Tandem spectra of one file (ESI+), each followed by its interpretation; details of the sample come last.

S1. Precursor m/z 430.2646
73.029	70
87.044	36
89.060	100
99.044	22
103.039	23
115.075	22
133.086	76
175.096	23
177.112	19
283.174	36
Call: C18H40NO10+; most likely C18H36O10 as [M+NH4]+. No structure assigned. It comes off at 122 s.
Assigned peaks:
  73.029 = C3H5O2+
  87.044 = C4H7O2+
  89.060 = C4H9O2+
  99.044 = C5H7O2+
  103.039 = C4H7O3+
  115.075 = C6H11O2+
  175.096 = C8H15O4+
  177.112 = C8H17O4+
  283.174 = C12H27O7+ (loss of C6H13NO3)
Structure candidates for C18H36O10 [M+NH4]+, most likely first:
  0.17 COC(=O)CCOCCOCCOCCOCCOCCOCCOCCO
  0.83 something else

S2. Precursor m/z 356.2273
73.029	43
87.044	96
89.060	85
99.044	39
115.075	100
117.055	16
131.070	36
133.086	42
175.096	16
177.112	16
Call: C15H34NO8+; most likely C15H30O8 as [M+NH4]+. No structure assigned. It comes off at 122 s.
Assigned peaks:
  73.029 = C3H5O2+
  87.044 = C4H7O2+
  89.060 = C4H9O2+
  99.044 = C5H7O2+
  115.075 = C6H11O2+
  117.055 = C5H9O3+
  131.070 = C6H11O3+
  175.096 = C8H15O4+ (loss of C7H19NO4)
  177.112 = C8H17O4+ (loss of C7H17NO4)

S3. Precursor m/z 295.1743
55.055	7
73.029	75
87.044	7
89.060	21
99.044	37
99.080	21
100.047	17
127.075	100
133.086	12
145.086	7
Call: C13H27O7+; most likely C13H26O7 as [M+H]+. No structure assigned. It comes off at 124 s.
Assigned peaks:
  55.055 = C4H7+
  73.029 = C3H5O2+
  87.044 = C4H7O2+
  89.060 = C4H9O2+
  99.044 = C5H7O2+ (loss of C8H20O5)
  99.080 = C6H11O+ (loss of C7H16O6)
  127.075 = C7H11O2+ (loss of C6H16O5)
  145.086 = C7H13O3+ (loss of C6H14O4)

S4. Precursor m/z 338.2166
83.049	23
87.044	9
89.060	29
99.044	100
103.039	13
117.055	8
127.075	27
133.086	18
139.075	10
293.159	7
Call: C15H32NO7+; most likely C15H28O7 as [M+NH4]+. No structure assigned. It comes off at 124 s.
Assigned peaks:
  83.049 = C5H7O+
  87.044 = C4H7O2+
  89.060 = C4H9O2+
  99.044 = C5H7O2+
  103.039 = C4H7O3+
  117.055 = C5H9O3+
  127.075 = C7H11O2+
  139.075 = C8H11O2+ (loss of C7H21NO5)
  293.159 = C13H25O7+ (loss of C2H7N)
Structure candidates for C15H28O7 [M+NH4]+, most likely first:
  0.26 C#CCOCCOCCOCCOCCOCCOCCO
  0.04 1,4,7,10,13,16-hexaoxacyclohenicosan-17-one, O=C1CCCCOCCOCCOCCOCCOCCO1
  0.70 something else

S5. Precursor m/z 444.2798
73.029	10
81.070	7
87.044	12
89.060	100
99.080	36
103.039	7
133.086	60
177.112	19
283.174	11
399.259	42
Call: C19H42NO10+; most likely C19H38O10 as [M+NH4]+. No structure assigned. It comes off at 124 s.
Assigned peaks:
  73.029 = C3H5O2+
  81.070 = C6H9+
  87.044 = C4H7O2+
  89.060 = C4H9O2+
  99.080 = C6H11O+
  103.039 = C4H7O3+
  177.112 = C8H17O4+
  283.174 = C12H27O7+ (loss of C7H15NO3)
  399.259 = C18H39O9+ (loss of CH3NO)

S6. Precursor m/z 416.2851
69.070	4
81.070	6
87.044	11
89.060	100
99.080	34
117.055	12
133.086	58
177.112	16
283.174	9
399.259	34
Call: C18H42NO9+; most likely C18H38O9 as [M+NH4]+. No structure assigned. It comes off at 125 s.
Assigned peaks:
  69.070 = C5H9+
  81.070 = C6H9+
  87.044 = C4H7O2+
  89.060 = C4H9O2+
  99.080 = C6H11O+
  117.055 = C5H9O3+
  177.112 = C8H17O4+
  283.174 = C12H27O7+ (loss of C6H15NO2)
  399.259 = C18H39O9+ (loss of NH3)

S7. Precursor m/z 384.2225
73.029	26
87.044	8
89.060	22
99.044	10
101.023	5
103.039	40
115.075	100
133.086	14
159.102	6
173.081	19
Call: C16H34NO9+; most likely C16H30O9 as [M+NH4]+. No structure assigned. It comes off at 125 s.
Assigned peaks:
  73.029 = C3H5O2+
  87.044 = C4H7O2+
  89.060 = C4H9O2+
  99.044 = C5H7O2+
  101.023 = C4H5O3+
  103.039 = C4H7O3+
  115.075 = C6H11O2+
  159.102 = C8H15O3+
  173.081 = C8H13O4+

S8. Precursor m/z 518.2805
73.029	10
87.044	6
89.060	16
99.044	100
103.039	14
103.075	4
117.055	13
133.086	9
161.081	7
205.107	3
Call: C21H44NO13+; most likely C21H40O13 as [M+NH4]+. No structure assigned. Class: Carboxylic acids and derivatives. It comes off at 125 s.
Assigned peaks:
  73.029 = C3H5O2+
  87.044 = C4H7O2+
  89.060 = C4H9O2+
  99.044 = C5H7O2+
  103.039 = C4H7O3+
  117.055 = C5H9O3+
  161.081 = C7H13O4+

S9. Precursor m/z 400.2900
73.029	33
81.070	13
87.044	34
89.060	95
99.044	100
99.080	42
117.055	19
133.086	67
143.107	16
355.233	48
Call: C18H42NO8+; most likely C18H38O8 as [M+NH4]+. No structure assigned. It comes off at 126 s.
Assigned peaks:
  73.029 = C3H5O2+
  81.070 = C6H9+
  87.044 = C4H7O2+
  89.060 = C4H9O2+
  99.044 = C5H7O2+
  99.080 = C6H11O+
  117.055 = C5H9O3+
  143.107 = C8H15O2+
  355.233 = C16H35O8+ (loss of C2H7N)

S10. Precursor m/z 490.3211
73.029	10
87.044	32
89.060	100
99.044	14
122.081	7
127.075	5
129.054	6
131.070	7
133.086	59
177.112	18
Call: C21H48NO11+; most likely C21H44O11 as [M+NH4]+. No structure assigned. It comes off at 126 s.
Assigned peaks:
  73.029 = C3H5O2+
  87.044 = C4H7O2+
  89.060 = C4H9O2+
  99.044 = C5H7O2+
  127.075 = C7H11O2+
  129.054 = C6H9O3+
  131.070 = C6H11O3+
  177.112 = C8H17O4+
Structure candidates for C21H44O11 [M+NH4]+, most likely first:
  0.30 COCCOCCOCCOCCOCCOCCOCCOCCOCCOCCO
  0.03 OCCOCCOCCOCCOCCCOCCOCCOCCOCCOCCO (in silico)
  0.03 CC(O)COCCOCCOCCOCCOCCOCCOCCOCCOCCO
  0.64 something else

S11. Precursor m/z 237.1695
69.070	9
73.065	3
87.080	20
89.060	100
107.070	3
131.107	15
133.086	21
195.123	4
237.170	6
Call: The ion is C11H25O5+. It comes off at 127 s.
Assigned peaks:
  69.070 = C5H9+ (loss of C6H16O5)
  87.080 = C5H11O+ (loss of C6H14O4)
  89.060 = C4H9O2+ (loss of C7H16O3)
  131.107 = C7H15O2+ (loss of C4H10O3)
  195.123 = C8H19O5+ (loss of C3H6)
  237.170 = C11H25O5+ precursor

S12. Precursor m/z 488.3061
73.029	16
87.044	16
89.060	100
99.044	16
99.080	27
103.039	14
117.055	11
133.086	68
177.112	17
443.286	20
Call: C21H46NO11+; most likely C21H42O11 as [M+NH4]+. No structure assigned. It comes off at 128 s.
Assigned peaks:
  73.029 = C3H5O2+
  87.044 = C4H7O2+
  89.060 = C4H9O2+
  99.044 = C5H7O2+
  99.080 = C6H11O+
  103.039 = C4H7O3+
  117.055 = C5H9O3+
  177.112 = C8H17O4+
  443.286 = C20H43O10+ (loss of CH3NO)
Structure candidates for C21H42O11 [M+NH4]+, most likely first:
  0.14 OCCOCCOCCOCCOCCOCCOCCOCCOCCOCC1CO1
  0.10 CCOC(=O)CCOCCOCCOCCOCCOCCOCCOCCOCCO
  0.76 something else

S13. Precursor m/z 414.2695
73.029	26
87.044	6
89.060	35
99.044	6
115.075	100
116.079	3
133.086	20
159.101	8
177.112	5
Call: C18H40NO9+; most likely C18H36O9 as [M+NH4]+. No structure assigned. It comes off at 128 s.
Assigned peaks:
  73.029 = C3H5O2+
  87.044 = C4H7O2+
  89.060 = C4H9O2+
  99.044 = C5H7O2+
  115.075 = C6H11O2+
  159.101 = C8H15O3+
  177.112 = C8H17O4+
Structure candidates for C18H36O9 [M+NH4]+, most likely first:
  0.46 C=COCCOCCOCCOCCOCCOCCOCCOCCO
  0.05 CCCC(=O)OCCOCCOCCOCCOCCOCCOCCO
  0.03 1,4,7,10,13,16,19,22,25-nonaoxacycloheptacosane, C1COCCOCCOCCOCCOCCOCCOCCOCCO1
  0.46 something else

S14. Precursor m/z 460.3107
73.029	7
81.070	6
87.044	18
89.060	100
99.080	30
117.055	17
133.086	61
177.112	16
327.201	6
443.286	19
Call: C20H46NO10+; most likely C20H42O10 as [M+NH4]+. No structure assigned. Class: Organooxygen compounds. It comes off at 130 s.
Assigned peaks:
  73.029 = C3H5O2+
  81.070 = C6H9+
  87.044 = C4H7O2+
  89.060 = C4H9O2+
  99.080 = C6H11O+
  117.055 = C5H9O3+
  177.112 = C8H17O4+
  327.201 = C14H31O8+ (loss of C6H15NO2)
  443.286 = C20H43O10+ (loss of NH3)

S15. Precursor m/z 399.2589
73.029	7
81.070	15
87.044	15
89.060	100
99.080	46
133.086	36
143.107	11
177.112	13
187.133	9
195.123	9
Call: C18H39O9+; most likely C18H38O9 as [M+H]+. No structure assigned. Class: Organooxygen compounds. It comes off at 130 s.
Assigned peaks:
  73.029 = C3H5O2+
  81.070 = C6H9+
  87.044 = C4H7O2+
  89.060 = C4H9O2+
  99.080 = C6H11O+
  143.107 = C8H15O2+
  177.112 = C8H17O4+
  187.133 = C10H19O3+
  195.123 = C8H19O5+
Structure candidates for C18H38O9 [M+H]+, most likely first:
  0.08 CCC(CO)(COCCOCCOCCO)COCCOCCOCCO (in silico)
  0.05 CCC(COCCOCCO)(COCCOCCO)COCCOCCO
  0.87 something else

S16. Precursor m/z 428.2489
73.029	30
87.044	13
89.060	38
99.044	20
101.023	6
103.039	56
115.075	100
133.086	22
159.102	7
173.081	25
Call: C18H38NO10+; most likely C18H34O10 as [M+NH4]+. No structure assigned. It comes off at 131 s.
Assigned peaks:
  73.029 = C3H5O2+
  87.044 = C4H7O2+
  89.060 = C4H9O2+
  99.044 = C5H7O2+
  101.023 = C4H5O3+
  103.039 = C4H7O3+
  115.075 = C6H11O2+
  159.102 = C8H15O3+
  173.081 = C8H13O4+

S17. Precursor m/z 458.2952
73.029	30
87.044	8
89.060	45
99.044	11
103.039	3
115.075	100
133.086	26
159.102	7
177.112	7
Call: C20H44NO10+; most likely C20H40O10 as [M+NH4]+. No structure assigned. It comes off at 132 s.
Assigned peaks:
  73.029 = C3H5O2+
  87.044 = C4H7O2+
  89.060 = C4H9O2+
  99.044 = C5H7O2+
  115.075 = C6H11O2+
  159.102 = C8H15O3+
  177.112 = C8H17O4+
Structure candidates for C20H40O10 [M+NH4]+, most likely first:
  0.08 C=COCCOCCOCCOCCOCCOCCOCCOCCOCCO (in silico)
  0.05 CCCOC(=O)CCOCCOCCOCCOCCOCCOCCOCCO (in silico)
  0.87 something else

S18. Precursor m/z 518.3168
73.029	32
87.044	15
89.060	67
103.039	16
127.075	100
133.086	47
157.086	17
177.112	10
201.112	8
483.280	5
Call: C22H48NO12+; most likely C22H44O12 as [M+NH4]+. No structure assigned. It comes off at 133 s.
Assigned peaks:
  73.029 = C3H5O2+
  87.044 = C4H7O2+
  89.060 = C4H9O2+
  103.039 = C4H7O3+
  127.075 = C7H11O2+
  157.086 = C8H13O3+
  177.112 = C8H17O4+
  201.112 = C10H17O4+
  483.280 = C22H43O11+ (loss of H2O + NH3)

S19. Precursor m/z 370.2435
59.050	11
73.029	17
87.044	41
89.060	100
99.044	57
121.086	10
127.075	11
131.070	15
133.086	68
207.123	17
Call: C16H36NO8+; most likely C16H32O8 as [M+NH4]+. No structure assigned. It comes off at 134 s.
Assigned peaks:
  59.050 = C3H7O+
  73.029 = C3H5O2+
  87.044 = C4H7O2+
  89.060 = C4H9O2+
  99.044 = C5H7O2+
  121.086 = C5H13O3+
  127.075 = C7H11O2+
  131.070 = C6H11O3+
  207.123 = C9H19O5+ (loss of C7H17NO3)

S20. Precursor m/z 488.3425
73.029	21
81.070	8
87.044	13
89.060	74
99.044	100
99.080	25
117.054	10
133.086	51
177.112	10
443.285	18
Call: C22H50NO10+; most likely C22H46O10 as [M+NH4]+. No structure assigned. It comes off at 134 s.
Assigned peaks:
  73.029 = C3H5O2+
  81.070 = C6H9+
  87.044 = C4H7O2+
  89.060 = C4H9O2+
  99.044 = C5H7O2+
  99.080 = C6H11O+
  117.054 = C5H9O3+
  177.112 = C8H17O4+
  443.285 = C20H43O10+ (loss of C2H7N)

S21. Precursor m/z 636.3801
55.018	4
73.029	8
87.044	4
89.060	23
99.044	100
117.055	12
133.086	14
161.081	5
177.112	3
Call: C27H58NO15+; most likely C27H54O15 as [M+NH4]+. No structure assigned. It comes off at 135 s.
Assigned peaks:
  73.029 = C3H5O2+
  89.060 = C4H9O2+
  99.044 = C5H7O2+
  117.055 = C5H9O3+
  161.081 = C7H13O4+
Structure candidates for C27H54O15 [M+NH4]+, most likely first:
  0.30 O=C(O)CCOCCOCCOCCOCCOCCOCCOCCOCCOCCOCCOCCOCCO
  0.04 O=C(CCOCCOCCOCCOCCOCCOCCO)OCCOCCOCCOCCOCCOCCO (in silico)
  0.03 O=C(CCOCCOCCOCCOCCOCCOCCOCCOCCOCCOCCOCCO)OCCO (in silico)
  0.63 something else

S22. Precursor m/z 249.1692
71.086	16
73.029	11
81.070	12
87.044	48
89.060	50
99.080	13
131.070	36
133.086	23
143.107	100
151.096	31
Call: The ion is C12H25O5+. Class: Organooxygen compounds. It comes off at 135 s.
Assigned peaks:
  71.086 = C5H11+ (loss of C7H14O5)
  73.029 = C3H5O2+ (loss of C9H20O3)
  81.070 = C6H9+ (loss of C6H16O5)
  87.044 = C4H7O2+ (loss of C8H18O3)
  89.060 = C4H9O2+ (loss of C8H16O3)
  99.080 = C6H11O+ (loss of C6H14O4)
  131.070 = C6H11O3+ (loss of C6H14O2)
  143.107 = C8H15O2+ (loss of C4H10O3)
  151.096 = C6H15O4+ (loss of C6H10O)

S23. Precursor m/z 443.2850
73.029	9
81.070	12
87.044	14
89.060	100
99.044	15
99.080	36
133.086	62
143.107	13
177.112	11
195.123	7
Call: C20H43O10+; most likely C20H42O10 as [M+H]+. No structure assigned. It comes off at 135 s.
Assigned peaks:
  73.029 = C3H5O2+
  81.070 = C6H9+
  87.044 = C4H7O2+
  89.060 = C4H9O2+
  99.044 = C5H7O2+
  99.080 = C6H11O+
  143.107 = C8H15O2+
  177.112 = C8H17O4+
  195.123 = C8H19O5+
Structure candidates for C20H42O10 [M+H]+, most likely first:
  0.08 CCC(CO)(COCCOCCOCCO)COCCOCCOCCOCCO (in silico)
  0.07 CCC(COCCOCCO)(COCCOCCO)COCCOCCOCCO
  0.04 CCC(O)COCCOCCOCCOCCOCCOCCOCCOCCO
  0.03 OCCOCCOCCOCCOCCCCC(O)COCCOCCOCCO (in silico)
  0.78 something else

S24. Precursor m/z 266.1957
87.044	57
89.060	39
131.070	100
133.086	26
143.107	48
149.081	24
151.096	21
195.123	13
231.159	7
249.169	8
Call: C12H28NO5+; most likely C12H24O5 as [M+NH4]+. No structure assigned. It comes off at 136 s.
Assigned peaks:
  87.044 = C4H7O2+ (loss of C8H21NO3)
  89.060 = C4H9O2+ (loss of C8H19NO3)
  131.070 = C6H11O3+ (loss of C6H17NO2)
  143.107 = C8H15O2+ (loss of C4H13NO3)
  149.081 = C6H13O4+ (loss of C6H15NO)
  151.096 = C6H15O4+ (loss of C6H13NO)
  195.123 = C8H19O5+ (loss of C4H9N)
  231.159 = C12H23O4+ (loss of H2O + NH3)
  249.169 = C12H25O5+ (loss of NH3)
Structure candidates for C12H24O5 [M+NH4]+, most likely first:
  0.36 C=C(C)COCCOCCOCCOCCO
  0.04 2-[2-[2-(2-but-1-enoxyethoxy)ethoxy]ethoxy]ethanol, CCC=COCCOCCOCCOCCO
  0.60 something else

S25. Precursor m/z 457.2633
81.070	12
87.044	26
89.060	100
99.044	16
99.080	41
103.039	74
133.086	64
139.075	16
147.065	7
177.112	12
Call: C20H41O11+; most likely C20H40O11 as [M+H]+. No structure assigned. Class: Carboxylic acids and derivatives. It comes off at 137 s.
Assigned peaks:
  81.070 = C6H9+
  87.044 = C4H7O2+
  89.060 = C4H9O2+
  99.044 = C5H7O2+
  99.080 = C6H11O+
  103.039 = C4H7O3+
  139.075 = C8H11O2+
  147.065 = C6H11O4+
  177.112 = C8H17O4+

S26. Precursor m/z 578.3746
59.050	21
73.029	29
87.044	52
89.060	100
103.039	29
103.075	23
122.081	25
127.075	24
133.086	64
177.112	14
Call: The ion is C25H56NO13+. It comes off at 138 s.
Assigned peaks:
  59.050 = C3H7O+
  73.029 = C3H5O2+
  87.044 = C4H7O2+
  89.060 = C4H9O2+
  103.039 = C4H7O3+
  103.075 = C5H11O2+
  127.075 = C7H11O2+
  177.112 = C8H17O4+

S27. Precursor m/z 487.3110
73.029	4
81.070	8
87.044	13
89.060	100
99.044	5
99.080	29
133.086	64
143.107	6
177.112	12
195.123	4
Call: The ion is C22H47O11+. Class: Organooxygen compounds. It comes off at 138 s.
Assigned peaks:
  73.029 = C3H5O2+
  81.070 = C6H9+
  87.044 = C4H7O2+
  89.060 = C4H9O2+
  99.044 = C5H7O2+
  99.080 = C6H11O+
  143.107 = C8H15O2+
  177.112 = C8H17O4+
  195.123 = C8H19O5+

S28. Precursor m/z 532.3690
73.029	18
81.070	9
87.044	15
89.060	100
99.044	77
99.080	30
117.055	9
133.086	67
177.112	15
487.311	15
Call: C24H54NO11+; most likely C24H50O11 as [M+NH4]+. No structure assigned. It comes off at 138 s.
Assigned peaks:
  73.029 = C3H5O2+
  81.070 = C6H9+
  87.044 = C4H7O2+
  89.060 = C4H9O2+
  99.044 = C5H7O2+
  99.080 = C6H11O+
  117.055 = C5H9O3+
  177.112 = C8H17O4+
  487.311 = C22H47O11+ (loss of C2H7N)
Structure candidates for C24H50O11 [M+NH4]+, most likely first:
  0.10 CCCCOCCOCCOCCOCCOCCOCCOCCOCCOCCOCCO
  0.04 CC(C)CC(O)COCCOCCOCCOCCOCCOCCOCCOCCOCCO
  0.86 something else

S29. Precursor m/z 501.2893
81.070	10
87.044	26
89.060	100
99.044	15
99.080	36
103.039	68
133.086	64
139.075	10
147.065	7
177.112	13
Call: C22H45O12+; most likely C22H44O12 as [M+H]+. No structure assigned. It comes off at 140 s.
Assigned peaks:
  81.070 = C6H9+
  87.044 = C4H7O2+
  89.060 = C4H9O2+
  99.044 = C5H7O2+
  99.080 = C6H11O+
  103.039 = C4H7O3+
  139.075 = C8H11O2+
  147.065 = C6H11O4+
  177.112 = C8H17O4+

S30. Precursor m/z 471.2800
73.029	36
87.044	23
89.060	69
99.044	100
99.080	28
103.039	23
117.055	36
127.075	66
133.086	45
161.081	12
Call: C21H43O11+; most likely C21H42O11 as [M+H]+. No structure assigned. It comes off at 141 s.
Assigned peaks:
  73.029 = C3H5O2+
  87.044 = C4H7O2+
  89.060 = C4H9O2+
  99.044 = C5H7O2+
  99.080 = C6H11O+
  103.039 = C4H7O3+
  117.055 = C5H9O3+
  127.075 = C7H11O2+
  161.081 = C7H13O4+

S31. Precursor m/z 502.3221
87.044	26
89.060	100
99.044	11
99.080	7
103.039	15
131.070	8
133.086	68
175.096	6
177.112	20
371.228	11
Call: The ion is C22H48NO11+. It comes off at 141 s.
Assigned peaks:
  87.044 = C4H7O2+
  89.060 = C4H9O2+
  99.044 = C5H7O2+
  99.080 = C6H11O+
  103.039 = C4H7O3+
  131.070 = C6H11O3+
  175.096 = C8H15O4+
  177.112 = C8H17O4+
  371.228 = C16H35O9+ (loss of C6H13NO2)
Structure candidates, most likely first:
  0.14 NCCOCCOCCOCCOCCOCCOCCOCCOCCOCCOCCO as [M+H]+
  0.14 C=COCCOCCOCCOCCOCCOCCOCCOCCOCCOCCO as [M+NH4]+
  0.06 1,4,7,10,13,16,19,22,25,28,31-undecaoxacyclotritriacontane, C1COCCOCCOCCOCCOCCOCCOCCOCCOCCOCCO1 as [M+NH4]+
  0.03 CC(C)(C)OC(=O)COCCOCCOCCOCCOCCOCCOCCOCCO as [M+NH4]+
  0.63 something else

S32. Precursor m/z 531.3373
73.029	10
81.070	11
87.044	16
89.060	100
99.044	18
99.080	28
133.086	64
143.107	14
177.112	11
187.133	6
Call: The ion is C24H51O12+. It comes off at 142 s.
Assigned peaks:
  73.029 = C3H5O2+
  81.070 = C6H9+
  87.044 = C4H7O2+
  89.060 = C4H9O2+
  99.044 = C5H7O2+
  99.080 = C6H11O+
  143.107 = C8H15O2+
  177.112 = C8H17O4+
  187.133 = C10H19O3+

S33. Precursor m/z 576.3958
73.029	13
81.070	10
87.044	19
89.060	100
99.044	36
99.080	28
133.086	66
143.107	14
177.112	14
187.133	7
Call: Ion formula probably C26H58NO12+. It comes off at 142 s.
Assigned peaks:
  73.029 = C3H5O2+
  81.070 = C6H9+
  87.044 = C4H7O2+
  89.060 = C4H9O2+
  99.044 = C5H7O2+
  99.080 = C6H11O+
  143.107 = C8H15O2+
  177.112 = C8H17O4+
  187.133 = C10H19O3+
Structure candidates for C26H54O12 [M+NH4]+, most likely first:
  0.22 CCCCOCCOCCOCCOCCOCCOCCOCCOCCOCCOCCOCCO
  0.78 something else

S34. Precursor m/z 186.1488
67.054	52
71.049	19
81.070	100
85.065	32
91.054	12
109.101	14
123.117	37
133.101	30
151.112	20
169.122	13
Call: The ion is C10H20NO2+. It comes off at 144 s.
Assigned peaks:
  67.054 = C5H7+ (loss of C5H13NO2)
  71.049 = C4H7O+ (loss of C6H13NO)
  81.070 = C6H9+ (loss of C4H11NO2)
  85.065 = C5H9O+ (loss of C5H11NO)
  91.054 = C7H7+ (loss of C3H13NO2)
  109.101 = C8H13+ (loss of C2H7NO2)
  123.117 = C9H15+ (loss of CH5NO2)
  151.112 = C10H15O+ (loss of H2O + NH3)
  169.122 = C10H17O2+ (loss of NH3)

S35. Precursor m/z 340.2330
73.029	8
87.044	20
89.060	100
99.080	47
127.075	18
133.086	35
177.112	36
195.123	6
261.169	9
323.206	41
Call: C15H34NO7+; most likely C15H30O7 as [M+NH4]+. No structure assigned. Class: Organooxygen compounds. It comes off at 144 s.
Assigned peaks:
  73.029 = C3H5O2+
  87.044 = C4H7O2+
  89.060 = C4H9O2+
  99.080 = C6H11O+
  127.075 = C7H11O2+
  177.112 = C8H17O4+ (loss of C7H17NO3)
  195.123 = C8H19O5+ (loss of C7H15NO2)
  261.169 = C13H25O5+ (loss of C2H9NO2)
  323.206 = C15H31O7+ (loss of NH3)

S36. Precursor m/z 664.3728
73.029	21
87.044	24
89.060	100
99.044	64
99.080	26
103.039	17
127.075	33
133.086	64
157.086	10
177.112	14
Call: C28H58NO16+; most likely C28H54O16 as [M+NH4]+. No structure assigned. It comes off at 145 s.
Assigned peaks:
  73.029 = C3H5O2+
  87.044 = C4H7O2+
  89.060 = C4H9O2+
  99.044 = C5H7O2+
  99.080 = C6H11O+
  103.039 = C4H7O3+
  127.075 = C7H11O2+
  157.086 = C8H13O3+
  177.112 = C8H17O4+
Structure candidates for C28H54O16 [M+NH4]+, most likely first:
  0.17 O=C(O)CCOCCOCCOCCOCCOCCOCCOCCOCCOCCOCCOCCOCCC(=O)O
  0.83 something else

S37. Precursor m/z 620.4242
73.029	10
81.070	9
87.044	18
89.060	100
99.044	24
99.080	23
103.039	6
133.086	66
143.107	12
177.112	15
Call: C28H62NO13+; most likely C28H58O13 as [M+NH4]+. No structure assigned. It comes off at 146 s.
Assigned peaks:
  73.029 = C3H5O2+
  81.070 = C6H9+
  87.044 = C4H7O2+
  89.060 = C4H9O2+
  99.044 = C5H7O2+
  99.080 = C6H11O+
  103.039 = C4H7O3+
  143.107 = C8H15O2+
  177.112 = C8H17O4+
Structure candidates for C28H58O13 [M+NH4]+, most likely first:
  0.10 CCCCOCCOCCOCCOCCOCCOCCOCCOCCOCCOCCOCCOCCO
  0.04 OCCOCCOCCOCCOCCOCCCCOCCCCOCCOCCOCCOCCOCCO
  0.86 something else

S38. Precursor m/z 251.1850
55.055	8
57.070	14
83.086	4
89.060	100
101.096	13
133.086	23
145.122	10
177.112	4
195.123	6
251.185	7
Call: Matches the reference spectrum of Tetraethyleneglycol monobutyl ether. Formula C12H26O5, ion [M+H]+, structure CCCCOCCOCCOCCOCCO. Stereochemistry is not determined. It comes off at 149 s.
Assigned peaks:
  55.055 = C4H7+ (loss of C8H20O5)
  57.070 = C4H9+ (loss of C8H18O5)
  83.086 = C6H11+ (loss of C6H16O5)
  89.060 = C4H9O2+ (loss of C8H18O3)
  101.096 = C6H13O+ (loss of C6H14O4)
  145.122 = C8H17O2+ (loss of C4H10O3)
  177.112 = C8H17O4+ (loss of C4H10O)
  195.123 = C8H19O5+ (loss of C4H8)
  251.185 = C12H27O5+ precursor

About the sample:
Source given for the study: environmental samples
MS platform: Q Exactive
Study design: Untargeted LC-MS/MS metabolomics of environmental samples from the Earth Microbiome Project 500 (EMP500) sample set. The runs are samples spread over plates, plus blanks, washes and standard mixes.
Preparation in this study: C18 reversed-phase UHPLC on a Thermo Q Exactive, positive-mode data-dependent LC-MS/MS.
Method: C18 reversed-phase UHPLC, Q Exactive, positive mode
Title: EMP 500 Metabolomics
Repository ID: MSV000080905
